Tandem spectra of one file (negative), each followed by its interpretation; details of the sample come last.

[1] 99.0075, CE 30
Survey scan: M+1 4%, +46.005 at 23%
strong (>30%): 71.0126 [C3H3O2- (CO lost)]
medium (5-30%): 99.0075 [precursor]
weak (<5%): 84.9161 53.0020 [C3HO- (CH2O2 lost)]
Annotation: The ion is C4H3O3-. Confidence 0.90. It comes off at 6.3 min.

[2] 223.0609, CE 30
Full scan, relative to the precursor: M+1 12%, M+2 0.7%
strong (>30%): 223.0610 [precursor] 208.0374 164.0471 [C9H8O3-•] 149.0235 [C8H5O3- (C3H6O2 lost)]
medium (5-30%): 193.0137 [C9H5O5- (C2H6 lost)] 179.0707 [C10H11O3- (CO2 lost)] 147.0441 135.0442 [C8H7O2- (C3H4O3 lost)]
weak (<5%): 163.0393 [C9H7O3- coumarate] 152.0107
Annotation: Putatively Sinapic acid (C11H12O5, [M-H]-): COc1cc(C=CC(=O)O)cc(OC)c1O. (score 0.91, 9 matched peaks). It comes off at 6.3 min.

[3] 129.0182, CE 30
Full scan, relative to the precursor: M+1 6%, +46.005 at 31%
strong (>30%): 67.0178 [C4H3O- (CH2O3 lost)] 57.0333 [C3H5O- (C2O3 lost)]
medium (5-30%): 129.0188 [precursor] 85.0285 [C4H5O2- (CO2 lost)] 55.0173
Annotation: The ion is C5H5O4-. Confidence 1.00. It comes off at 6.3 min.

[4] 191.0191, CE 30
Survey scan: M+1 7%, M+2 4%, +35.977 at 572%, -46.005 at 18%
strong (>30%): 129.0183 [C5H5O4- (CH2O3 lost)] 112.9869 [C4HO4- (C2H6O3 lost)] 111.0076 [C5H3O3- (CH4O4 lost)] 99.0076 [C4H3O3- (C2H4O4 lost)] 87.0076 [C3H3O3-] 85.0282 [C4H5O2-] 71.0126 [C3H3O2-] 57.0333 [C3H5O-]
medium (5-30%): 191.0187 [precursor] 147.0288 [C5H7O5- (CO2 lost)] 102.9476 83.0126 [C4H3O2-] 73.0282 [C3H5O2-] 72.9919 [C2HO3-] 67.0177 [C4H3O-] 59.0127 [C2H3O2-]
weak (<5%): 176.0111 146.9376 142.9976 101.0232 [C4H5O3- (C2H2O4 lost)] 82.1140 62.9341
Annotation: The ion is C6H7O7-. Confidence 1.00. It comes off at 6.3 min.

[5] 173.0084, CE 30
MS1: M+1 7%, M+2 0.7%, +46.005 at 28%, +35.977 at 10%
strong (>30%): 142.9976 [C5H3O5- (CH2O lost)] 112.9869 [C4HO4- from *C1OC(=O)C(=O)C1=O] 99.0076 [C4H3O3- (C2H2O3 lost)] 71.0126 [C3H3O2-]
medium (5-30%): 173.0086 [precursor] 124.9870 115.0025 [C4H3O4- (C2H2O2 lost)] 111.0078 [C5H3O3- (CH2O3 lost)] 83.0125 [C4H3O2- (C2H2O4 lost)] 73.0283 [C3H5O2- (C3O4 lost)] 59.0125 [C2H3O2- acetate or sugar cross-ring ion]
weak (<5%): 129.0185 [C5H5O4- (CO2 lost)] 87.0078 [C3H3O3- (C3H2O3 lost)] 72.9921 [C2HO3-] 68.9970 [C3HO2-] 57.0334 [C3H5O-] 55.0177 [C3H3O-]
Annotation: C6H6O6, seen as [M-H]-. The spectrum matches Dehydroascorbic acid, O=C1OC(C(O)CO)C(=O)C1=O (MSI level 2). It comes off at 6.3 min.

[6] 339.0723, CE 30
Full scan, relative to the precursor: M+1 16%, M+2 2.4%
strong (>30%): 223.0609 164.0471 [C9H8O3-•]
medium (5-30%): 179.0707 [C10H11O3- from *C=Cc1cc(OC)c(O)c(OC)c1] 149.0234 [C8H5O3-] 133.0131 [C4H5O5- from *OC(CC(=O)O)C(=O)O] 115.0025 [C4H3O4- from *C(CC(=O)O)C(=O)O] 71.0126 [C3H3O2-]
weak (<5%): 208.0375 147.0442 [C9H7O2-]
Annotation: Putatively Sinapoyl malate (C15H16O9, [M-H]-): COc1cc(C=CC(=O)OC(CC(=O)O)C(=O)O)cc(OC)c1O. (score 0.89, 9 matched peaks). It comes off at 6.3 min.

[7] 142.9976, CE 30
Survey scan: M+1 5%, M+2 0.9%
strong (>30%): 142.9976 [precursor] 124.9867
medium (5-30%): 112.9871 [C4HO4- (CH2O lost)] 96.9922 [C4HO3- (CH2O2 lost)] 71.0125 [C3H3O2- (C2O3 lost)]
weak (<5%): 119.9221 102.1099 87.0080 [C3H3O3- (C2O2 lost)] 53.0022 [C3HO- (C2H2O4 lost)]
Annotation: The ion is C5H3O5-. Confidence 1.00. It comes off at 6.3 min.

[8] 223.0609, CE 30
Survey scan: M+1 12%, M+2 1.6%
strong (>30%): 223.0609 [precursor] 208.0374 164.0471 [C9H8O3-•] 149.0234 [C8H5O3- (C3H6O2 lost)]
medium (5-30%): 193.0137 [C9H5O5- (C2H6 lost)] 179.0706 [C10H11O3- (CO2 lost)] 147.0442 135.0441 [C8H7O2- (C3H4O3 lost)]
weak (<5%): 169.0500 [C8H9O4- (C3H2O lost)] 163.0391 [C9H7O3- coumarate] 152.0106 121.0282
Annotation: [M-H]-, C11H12O5, COc1cc(C=CC(=O)O)cc(OC)c1O, Sinapic acid [level 2]. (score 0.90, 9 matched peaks) Possibly an in-source product of scan 6. It comes off at 6.3 min.

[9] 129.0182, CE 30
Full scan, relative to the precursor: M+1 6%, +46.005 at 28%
strong (>30%): 67.0176 [C4H3O- (CH2O3 lost)] 57.0332 [C3H5O- (C2O3 lost)]
medium (5-30%): 129.0184 [precursor]
Annotation: The ion is C5H5O4-. Confidence 1.00. It comes off at 6.4 min.

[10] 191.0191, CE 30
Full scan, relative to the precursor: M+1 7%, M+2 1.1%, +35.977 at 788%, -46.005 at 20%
strong (>30%): 129.0183 [C5H5O4- (CH2O3 lost)] 112.9870 [C4HO4- (C2H6O3 lost)] 111.0077 [C5H3O3- (CH4O4 lost)] 99.0076 [C4H3O3- (C2H4O4 lost)] 85.0284 [C4H5O2-] 71.0126 [C3H3O2-] 57.0332 [C3H5O-]
medium (5-30%): 191.0191 [precursor] 142.9973 [C5H3O5- (CH4O2 lost)] 130.9795 102.9477 87.0076 [C3H3O3-] 83.0125 [C4H3O2-] 72.9919 [C2HO3-] 59.0126 [C2H3O2-]
weak (<5%): 176.0109 147.0288 [C5H7O5- (CO2 lost)] 146.9374 119.0039 115.0023 101.0232 [C4H5O3- (C2H2O4 lost)] 73.0281 [C3H5O2-] 67.0175
Annotation: The ion is C6H7O7-. Confidence 1.00. It comes off at 6.4 min.

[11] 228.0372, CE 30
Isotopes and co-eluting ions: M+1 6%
strong (>30%): 142.0248 [C4H4N3O3- (C2H2N2O2 lost)] 140.0092 [C4H2N3O3- (C2H4N2O2 lost)] 97.0031 [C3HN2O2-]
medium (5-30%): 185.0311 [C5H5N4O4- (HNCO lost)] 114.0298 [C3H4N3O2-] 113.9901 112.9868 112.0107 100.0108 99.0188 [C3H3N2O2-] 71.0239 [C2H3N2O-]
weak (<5%): 228.0361 [precursor] 174.0126 130.0222 124.9980 115.0140 99.0078 86.0347
Annotation: Ion formula probably C6H6N5O5-. Confidence 0.71. It comes off at 6.4 min.

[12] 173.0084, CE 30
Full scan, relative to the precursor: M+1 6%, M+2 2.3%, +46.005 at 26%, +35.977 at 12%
strong (>30%): 142.9977 [C5H3O5- (CH2O lost)] 112.9869 [C4HO4- from *C1OC(=O)C(=O)C1=O] 71.0126 [C3H3O2-]
medium (5-30%): 173.0082 [precursor] 124.9870 111.0076 [C5H3O3- (CH2O3 lost)] 99.0076 [C4H3O3- (C2H2O3 lost)] 83.0126 [C4H3O2- (C2H2O4 lost)] 73.0282 [C3H5O2- (C3O4 lost)] 59.0126 [C2H3O2- acetate or sugar cross-ring ion]
weak (<5%): 140.9826 129.0183 [C5H5O4- (CO2 lost)] 115.0024 [C4H3O4- (C2H2O2 lost)] 87.0075 [C3H3O3- (C3H2O3 lost)] 68.9969 [C3HO2-] 57.0332 [C3H5O-] 55.0176 [C3H3O-]
Annotation: [M-H]-, C6H6O6, O=C1OC(C(O)CO)C(=O)C1=O, Dehydroascorbic acid [level 2]. It comes off at 6.4 min.

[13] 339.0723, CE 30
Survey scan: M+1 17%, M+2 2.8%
strong (>30%): 223.0609 164.0471 [C9H8O3-•]
medium (5-30%): 149.0234 [C8H5O3-] 133.0133 [C4H5O5- from *OC(CC(=O)O)C(=O)O] 115.0025 [C4H3O4- from *C(CC(=O)O)C(=O)O] 71.0125 [C3H3O2-]
weak (<5%): 208.0370 179.0708 [C10H11O3- from *C=Cc1cc(OC)c(O)c(OC)c1]
Annotation: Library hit: Sinapoyl malate; C15H16O9; [M-H]-; COc1cc(C=CC(=O)OC(CC(=O)O)C(=O)O)cc(OC)c1O. It comes off at 6.4 min.

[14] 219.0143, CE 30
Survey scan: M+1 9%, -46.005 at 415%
strong (>30%): 129.0177 [C5H5O4- (C2H2O4 lost)] 99.0077 [C4H3O3-] 71.0127 [C3H3O2-]
medium (5-30%): 100.0030 83.0122 [C4H3O2-] 72.9916 [C2HO3-] 57.0334 [C3H5O-]
Annotation: The ion is C7H7O8-. Confidence 0.99. It comes off at 6.4 min.

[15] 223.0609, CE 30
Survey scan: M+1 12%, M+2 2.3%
strong (>30%): 223.0609 [precursor] 208.0374 164.0471 [C9H8O3-•] 149.0235 [C8H5O3- (C3H6O2 lost)]
medium (5-30%): 193.0137 [C9H5O5- (C2H6 lost)] 179.0706 [C10H11O3- (CO2 lost)] 152.0106 147.0442 135.0441 [C8H7O2- (C3H4O3 lost)]
weak (<5%): 179.0342 169.0500 [C8H9O4- (C3H2O lost)] 163.0394 [C9H7O3- coumarate]
Annotation: [M-H]- of Sinapic acid (C11H12O5); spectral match. c1c(C=CC(=O)O)cc(OC)c(O)c1OC Stereochemistry is not determined. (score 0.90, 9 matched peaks) Possibly an in-source product of scan 13. It comes off at 6.4 min.

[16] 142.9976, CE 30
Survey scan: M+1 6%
strong (>30%): 142.9975 [precursor] 71.0125 [C3H3O2- (C2O3 lost)]
medium (5-30%): 124.9870 112.9869 [C4HO4- (CH2O lost)] 53.0020 [C3HO- (C2H2O4 lost)]
weak (<5%): 140.9827 96.9920 [C4HO3- (CH2O2 lost)] 87.0074 [C3H3O3- (C2O2 lost)] 64.9694
Annotation: The ion is C5H3O5-. Confidence 1.00. It comes off at 6.4 min.

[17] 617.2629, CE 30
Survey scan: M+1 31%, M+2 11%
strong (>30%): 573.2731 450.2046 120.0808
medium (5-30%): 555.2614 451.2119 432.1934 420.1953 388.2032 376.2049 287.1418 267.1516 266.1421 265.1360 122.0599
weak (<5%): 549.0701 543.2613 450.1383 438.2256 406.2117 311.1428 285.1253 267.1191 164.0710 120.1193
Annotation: No confident match or formula. It comes off at 6.4 min.

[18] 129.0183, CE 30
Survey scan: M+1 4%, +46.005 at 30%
strong (>30%): 67.0177 [C4H3O- (CH2O3 lost)] 57.0334 [C3H5O- (C2O3 lost)]
medium (5-30%): 85.0279 [C4H5O2- (CO2 lost)]
Annotation: The ion is C5H5O4-. Confidence 1.00. It comes off at 6.4 min.

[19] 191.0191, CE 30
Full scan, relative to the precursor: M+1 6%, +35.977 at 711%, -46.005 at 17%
strong (>30%): 129.0182 [C5H5O4- (CH2O3 lost)] 112.9870 [C4HO4- (C2H6O3 lost)] 111.0076 [C5H3O3- (CH4O4 lost)] 99.0076 [C4H3O3- (C2H4O4 lost)] 85.0283 [C4H5O2-] 71.0126 [C3H3O2-] 57.0333 [C3H5O-]
medium (5-30%): 191.0190 [precursor] 147.0289 [C5H7O5- (CO2 lost)] 130.9792 102.9477 101.0234 [C4H5O3- (C2H2O4 lost)] 87.0075 [C3H3O3-] 83.0126 [C4H3O2-] 72.9917 [C2HO3-] 67.0177 [C4H3O-] 59.0125 [C2H3O2-]
weak (<5%): 183.0453 146.9375 142.9980 [C5H3O5- (CH4O2 lost)] 121.9655 84.0103 73.0280
Annotation: The ion is C6H7O7-. Confidence 1.00. It comes off at 6.4 min.

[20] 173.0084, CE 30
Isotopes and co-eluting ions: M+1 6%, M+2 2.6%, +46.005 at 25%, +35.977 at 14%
strong (>30%): 142.9977 [C5H3O5- (CH2O lost)] 112.9869 [C4HO4- from *C1OC(=O)C(=O)C1=O] 99.0076 [C4H3O3- (C2H2O3 lost)] 71.0126 [C3H3O2-]
medium (5-30%): 173.0084 [precursor] 124.9870 111.0076 [C5H3O3- (CH2O3 lost)] 83.0126 [C4H3O2- (C2H2O4 lost)] 59.0126 [C2H3O2- acetate or sugar cross-ring ion]
weak (<5%): 129.0183 [C5H5O4- (CO2 lost)] 115.0029 [C4H3O4- (C2H2O2 lost)] 87.0076 [C3H3O3- (C3H2O3 lost)] 73.0284 [C3H5O2- (C3O4 lost)] 57.0333 [C3H5O-]
Annotation: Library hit: Dehydroascorbic acid; C6H6O6; [M-H]-; O=C1OC(C(O)CO)C(=O)C1=O. Isomers are not excluded. It comes off at 6.4 min.

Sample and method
Organism: Arabidopsis thaliana
MS platform: Thermo Q Exactive HF hybrid Orbitrap
Method: HILIC amide, negative mode
Material: plant tissue
Project: Arabidopsis Nit1 knockout metabolomics
